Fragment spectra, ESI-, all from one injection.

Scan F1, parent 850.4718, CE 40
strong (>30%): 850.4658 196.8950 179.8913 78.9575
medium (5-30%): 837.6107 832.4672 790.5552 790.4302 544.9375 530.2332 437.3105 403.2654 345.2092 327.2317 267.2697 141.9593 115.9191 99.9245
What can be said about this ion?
No annotation. It comes off at 691 s.

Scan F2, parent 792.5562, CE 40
strong (>30%): 792.5602 [C45H79NO8P- (precursor)] 329.2487 [C22H33O2-] 283.2647 [C18H35O2-]
medium (5-30%): 646.7434 631.9128 480.3090 [C23H47NO7P-] 401.9832 285.2581 [C21H33-] 162.8606 140.0108 [C2H7NO4P-] 78.9574 61.9866 60.9708
What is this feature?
phosphatidylethanolamine; PE 18:0_22:5; C45H80NO8P; [M-H]-. It comes off at 701 s.

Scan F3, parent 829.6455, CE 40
strong (>30%): 769.6257 78.9575
medium (5-30%): 168.0422 [C4H11NO4P-]
weak (<5%): 724.9219 683.5612 489.0698 75.9957 75.9680
What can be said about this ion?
sphingomyelin; SM 40:2;O2; C45H89N2O6P; [M+HCOO]-. Only the total of carbons and double bonds is known. It comes off at 709 s.

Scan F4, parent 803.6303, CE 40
strong (>30%): 743.6096 78.9575
medium (5-30%): 168.0422 [C4H11NO4P-]
Identity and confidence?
SM 38:1;O2, C43H87N2O6P, [M+HCOO]-; sphingomyelin by its class-specific fragments. It comes off at 718 s.

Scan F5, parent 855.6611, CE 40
strong (>30%): 795.6409 78.9575
medium (5-30%): 168.0420 [C4H11NO4P-]
weak (<5%): 517.1077 428.7684 303.2346
What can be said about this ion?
Lipid: SM 42:3;O2 (C47H91N2O6P, [M+HCOO]-). Only the total of carbons and double bonds is known. It comes off at 718 s.

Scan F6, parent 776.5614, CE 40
strong (>30%): 329.2491 [C22H33O2-]
medium (5-30%): 776.5610 [C45H79NO7P- (precursor)] 464.3135 [C23H47NO6P-] 446.3100 78.9575
weak (<5%): 627.8471 426.0752 285.2581 [C21H33-] 196.0379 140.0111
What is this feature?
Ion C45H79NO7P-, likely [M-H]- of C45H80NO7P; structure open. Class: Glycerophospholipids. It comes off at 720 s.

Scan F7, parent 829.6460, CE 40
strong (>30%): 769.6250 78.9575
medium (5-30%): 168.0422 [C4H11NO4P-]
Best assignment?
Level 3: SM 40:2;O2 | C45H89N2O6P | [M+HCOO]-. It comes off at 725 s.

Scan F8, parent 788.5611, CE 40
strong (>30%): 788.5671 [C46H79NO7P- (precursor)] 327.2331 [C22H31O2-] 78.9575
medium (5-30%): 478.3303 [C24H49NO6P-] 321.9312 283.2433 [C21H31-] 267.8653 196.0380 [C5H11NO5P-] 113.0649
What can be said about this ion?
Ion C46H79NO7P-, likely [M-H]- of C46H80NO7P; structure open. Class: Glycerophospholipids. It comes off at 731 s.

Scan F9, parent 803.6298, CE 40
strong (>30%): 743.6103 78.9575
medium (5-30%): 168.0423 [C4H11NO4P-]
weak (<5%): 699.8788 221.1544 155.8733
Which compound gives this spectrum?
Level 3: SM 38:1;O2 | C43H87N2O6P | [M+HCOO]-. It comes off at 733 s.

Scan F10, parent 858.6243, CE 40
strong (>30%): 798.6047 309.2800 [C20H37O2-] 281.2487 [C18H33O2-] 78.9575
medium (5-30%): 555.1755 168.0420 [C4H11NO4P-] 121.0985
Best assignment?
Lipid: PC 18:1_20:1 (C46H88NO8P, [M+HCOO]-). It comes off at 733 s.

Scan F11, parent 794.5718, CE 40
strong (>30%): 331.2647 [C22H35O2-] 283.2643 [C18H35O2-]
medium (5-30%): 794.5691 [C45H81NO8P- (precursor)] 660.6984 480.3126 279.2305 264.1256 247.9609 218.8727 140.0105 78.9573 68.9458 68.9424
weak (<5%): 141.0570
What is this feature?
Fragments are those of a phosphatidylethanolamine. Mass fits PE 18:0_22:4, C45H82NO8P, as [M-H]-. It comes off at 736 s.

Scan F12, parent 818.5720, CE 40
strong (>30%): 818.5748 [C47H81NO8P- (precursor)] 327.2330 [C22H31O2-] 311.2960 [C20H39O2-] 283.2422 [C21H31-]
medium (5-30%): 508.3412 277.0644 258.0659 224.0001 218.1888 178.9611 140.0102 78.9575
Annotation?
Ion C47H81NO8P-, likely [M-H]- of C47H82NO8P; structure open. Class: Glycerophospholipids. It comes off at 741 s.

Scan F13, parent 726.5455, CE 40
strong (>30%): 279.2328 [C18H31O2-]
medium (5-30%): 726.5447 [C41H77NO7P- (precursor)] 464.3145 [C23H47NO6P-] 116.9194 115.9194 78.9575
weak (<5%): 140.0105 117.9179
Identity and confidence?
Ion C41H77NO7P-, likely [M-H]- of C41H78NO7P; structure open. Class: Glycerophospholipids. It comes off at 746 s.

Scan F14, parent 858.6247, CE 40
strong (>30%): 798.6013 [C45H85NO8P-] 309.2799 [C20H37O2-] 281.2482 [C18H33O2-]
medium (5-30%): 745.8929 410.2344 [C25H32NO4-] 320.8858 319.1604 311.2952 [C20H39O2-] 307.2654 280.9225 197.8457 91.9106 89.0542 84.9713 78.9574 65.9097
Best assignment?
[M+HCOO]- of PC 18:1_20:1, C46H88NO8P (rule-based lipid annotation). It comes off at 749 s.

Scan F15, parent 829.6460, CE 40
strong (>30%): 769.6247 [C44H86N2O6P-] 78.9575
medium (5-30%): 168.0422 [C4H11NO4P-]
What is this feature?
Level 3: SM 40:2;O2 | C45H89N2O6P | [M+HCOO]-. Sum composition; the individual chains are not resolved. It comes off at 755 s.

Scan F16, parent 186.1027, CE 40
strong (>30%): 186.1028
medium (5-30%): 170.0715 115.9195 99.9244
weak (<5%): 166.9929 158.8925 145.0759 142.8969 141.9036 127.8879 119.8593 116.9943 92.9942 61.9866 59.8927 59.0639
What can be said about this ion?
Not annotated. It comes off at 762 s.

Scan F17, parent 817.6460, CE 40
strong (>30%): 757.6246 [C43H86N2O6P-] 78.9575
medium (5-30%): 168.0422 [C4H11NO4P-]
weak (<5%): 634.2072 451.0656 377.4452 164.1846 85.0457
What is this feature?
Level 3: SM 39:1;O2 | C44H89N2O6P | [M+HCOO]-. It comes off at 768 s.

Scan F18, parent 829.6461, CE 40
strong (>30%): 769.6249 78.9575
medium (5-30%): 168.0422 [C4H11NO4P-]
weak (<5%): 769.7645
Which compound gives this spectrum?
Fragments are those of a sphingomyelin. Mass fits SM 40:2;O2, C45H89N2O6P, as [M+HCOO]-. It comes off at 771 s.

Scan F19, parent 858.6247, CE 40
strong (>30%): 798.6050 307.2644 [C20H35O2-] 283.2648 [C18H35O2-] 279.2330 [C18H31O2-]
medium (5-30%): 311.2958 [C20H39O2-] 309.2802 [C20H37O2-] 78.9575
weak (<5%): 508.3421 281.2495 224.0685 168.0422
What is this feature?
Level 3: PC 38:2 | C46H88NO8P | [M+HCOO]-. It comes off at 779 s.

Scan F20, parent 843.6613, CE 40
strong (>30%): 783.6405 [C45H88N2O6P-] 78.9575
medium (5-30%): 168.0423 [C4H11NO4P-]
Identity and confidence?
[M+HCOO]- of SM 41:2;O2, C46H91N2O6P (rule-based lipid annotation). It comes off at 785 s.

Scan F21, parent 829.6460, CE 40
strong (>30%): 769.6260 78.9575
medium (5-30%): 633.3791 397.3615 303.3437 168.0423 [C4H11NO4P-]
weak (<5%): 559.3296 402.4664 286.8830 120.9116 108.0503
Best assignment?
sphingomyelin; SM 40:2;O2; C45H89N2O6P; [M+HCOO]-. It comes off at 786 s.

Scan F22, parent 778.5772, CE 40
strong (>30%): 778.5797 [C45H81NO7P- (precursor)] 331.2652
medium (5-30%): 466.3338 464.3126 329.2505 301.2178 [C20H29O2-] 255.2335 [C16H31O2-] 78.9575
weak (<5%): 767.2061 554.9394 466.7562 446.3038 [C23H45NO5P-] 140.0109 [C2H7NO4P-] 96.0086 [C4H2NO2-] 83.0255 69.9675 58.9407
What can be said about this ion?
Ion C45H81NO7P-, likely [M-H]- of C45H82NO7P; structure open. Class: Glycerophospholipids. It comes off at 791 s.

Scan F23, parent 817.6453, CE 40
strong (>30%): 757.6242 [C43H86N2O6P-] 78.9575
medium (5-30%): 168.0422 [C4H11NO4P-]
weak (<5%): 281.2486
What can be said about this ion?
sphingomyelin; SM 39:1;O2; C44H89N2O6P; [M+HCOO]-. Sum composition; the individual chains are not resolved. It comes off at 799 s.

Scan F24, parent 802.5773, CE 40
strong (>30%): 802.5789 [C47H81NO7P- (precursor)] 327.2335 [C22H31O2-] 78.9575
medium (5-30%): 492.3467 283.2431 [C21H31-] 229.1961 [C17H25-] 140.0107 59.0122
weak (<5%): 462.1683 372.9720 352.0353 279.2336 [C18H31O2-] 255.2343 196.0372 [C5H11NO5P-] 168.0953 121.9999 115.9199
Identity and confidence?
Ion C47H81NO7P-, likely [M-H]- of C47H82NO7P; structure open. Class: Glycerophospholipids. It comes off at 804 s.

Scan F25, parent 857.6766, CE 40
strong (>30%): 797.6567 78.9575
medium (5-30%): 168.0422 [C4H11NO4P-]
Which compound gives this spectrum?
Fragments are those of a sphingomyelin. Mass fits SM 42:2;O2, C47H93N2O6P, as [M+HCOO]-. It comes off at 822 s.

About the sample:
Source: Mus musculus
Acquired on: Thermo Q Exactive Plus Orbitrap
Sample metadata: treatment: sham surgery (control); time: 3 days post-surgery; genotype: Fgf21 floxed control (wild type); method: negative ion mode, reversed phase C18; material: heart; chromatography: Reversed phase; ACQUITY UPLC CSH C18 (100 x 2.1mm,1.7um)
Dataset: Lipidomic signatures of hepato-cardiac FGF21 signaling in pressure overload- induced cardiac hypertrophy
